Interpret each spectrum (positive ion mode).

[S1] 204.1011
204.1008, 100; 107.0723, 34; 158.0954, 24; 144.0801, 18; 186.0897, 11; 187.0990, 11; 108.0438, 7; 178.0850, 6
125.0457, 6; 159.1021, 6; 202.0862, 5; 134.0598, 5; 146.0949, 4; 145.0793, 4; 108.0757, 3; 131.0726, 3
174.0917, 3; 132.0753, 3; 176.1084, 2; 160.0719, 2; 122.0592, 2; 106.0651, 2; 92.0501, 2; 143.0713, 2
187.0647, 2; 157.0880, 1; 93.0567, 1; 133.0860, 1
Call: Composition C12H14NO2+; not identified further. Estimated probability 0.99. Observed at 24 s.
Candidates for C12H13NO2 [M+H]+, with the chance of each: 11% Cc1ccc(Cc2ccc(CO)o2)cn1 (in silico) | 89% other
Peak formulas, by exact mass: m/z 92.0501 C6H6N+ | m/z 106.0651 C7H8N+ (loss of C5H6O2) | m/z 108.0438 C6H6NO+ (loss of C6H8O) | m/z 122.0592 C7H8NO+ (loss of C5H6O) | m/z 134.0598 C8H8NO+ (loss of C4H6O) | m/z 144.0801 C10H10N+ (loss of C2H4O2) | m/z 146.0949 C10H12N+ (loss of C2H2O2) | m/z 158.0954 C11H12N+ (loss of CH2O2) | m/z 174.0917 C11H12NO+ (loss of CH2O) | m/z 178.0850 C10H12NO2+ (loss of C2H2) | m/z 186.0897 C12H12NO+ (loss of H2O) | m/z 204.1008 C12H14NO2+ precursor

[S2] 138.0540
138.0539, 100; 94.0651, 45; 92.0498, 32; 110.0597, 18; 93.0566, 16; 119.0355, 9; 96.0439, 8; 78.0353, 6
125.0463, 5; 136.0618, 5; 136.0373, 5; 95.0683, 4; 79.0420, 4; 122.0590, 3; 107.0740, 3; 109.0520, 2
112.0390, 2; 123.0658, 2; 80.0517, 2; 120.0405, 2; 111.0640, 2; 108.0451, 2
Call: Composition C7H8NO2+; not identified further. Estimated probability 1.00. Observed at 16 s.
Peak formulas, by exact mass: m/z 92.0498 C6H6N+ (loss of CH2O2) | m/z 94.0651 C6H8N+ (loss of CO2) | m/z 96.0439 C5H6NO+ (loss of C2H2O) | m/z 110.0597 C6H8NO+ (loss of CO) | m/z 112.0390 C5H6NO2+ (loss of C2H2) | m/z 138.0539 C7H8NO2+ precursor

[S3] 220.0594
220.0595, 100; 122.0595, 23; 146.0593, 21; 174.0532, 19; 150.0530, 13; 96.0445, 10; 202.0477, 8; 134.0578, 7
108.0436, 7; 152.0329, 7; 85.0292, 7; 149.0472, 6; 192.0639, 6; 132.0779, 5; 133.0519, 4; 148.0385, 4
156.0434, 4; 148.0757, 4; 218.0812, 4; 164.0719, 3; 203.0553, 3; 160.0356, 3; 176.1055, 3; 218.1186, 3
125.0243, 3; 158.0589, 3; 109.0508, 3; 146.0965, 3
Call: Ion C11H10NO4+, likely [M+H]+ of C11H9NO4; structure open. Estimated probability 0.75. Observed at 22 s.
Peak formulas, by exact mass: m/z 85.0292 C4H5O2+ | m/z 96.0445 C5H6NO+ | m/z 108.0436 C6H6NO+ | m/z 122.0595 C7H8NO+ (loss of C4H2O3) | m/z 146.0593 C9H8NO+ (loss of C2H2O3) | m/z 148.0385 C8H6NO2+ (loss of C3H4O2) | m/z 148.0757 C9H10NO+ (loss of C2O3) | m/z 150.0530 C8H8NO2+ (loss of C3H2O2) | m/z 152.0329 C7H6NO3+ (loss of C4H4O) | m/z 156.0434 C10H6NO+ (loss of CH2O2 + H2O) | m/z 158.0589 C10H8NO+ (loss of CH2O3) | m/z 174.0532 C10H8NO2+ (loss of CH2O2) | m/z 192.0639 C10H10NO3+ (loss of CO) | m/z 202.0477 C11H8NO3+ (loss of H2O) | m/z 220.0595 C11H10NO4+ precursor

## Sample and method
Source given for the study: food metagenome
Instrument: maXis
This injection: method: C18 reverse phase UHPLC, ESI positive, Bruker maXis impact HD; food category: food_source_complex; extract: ethanol-water (19:1); material: Candy_NFS; setting: solid material, frozen
Project: GFOP - Food - Beverage - Data set 1
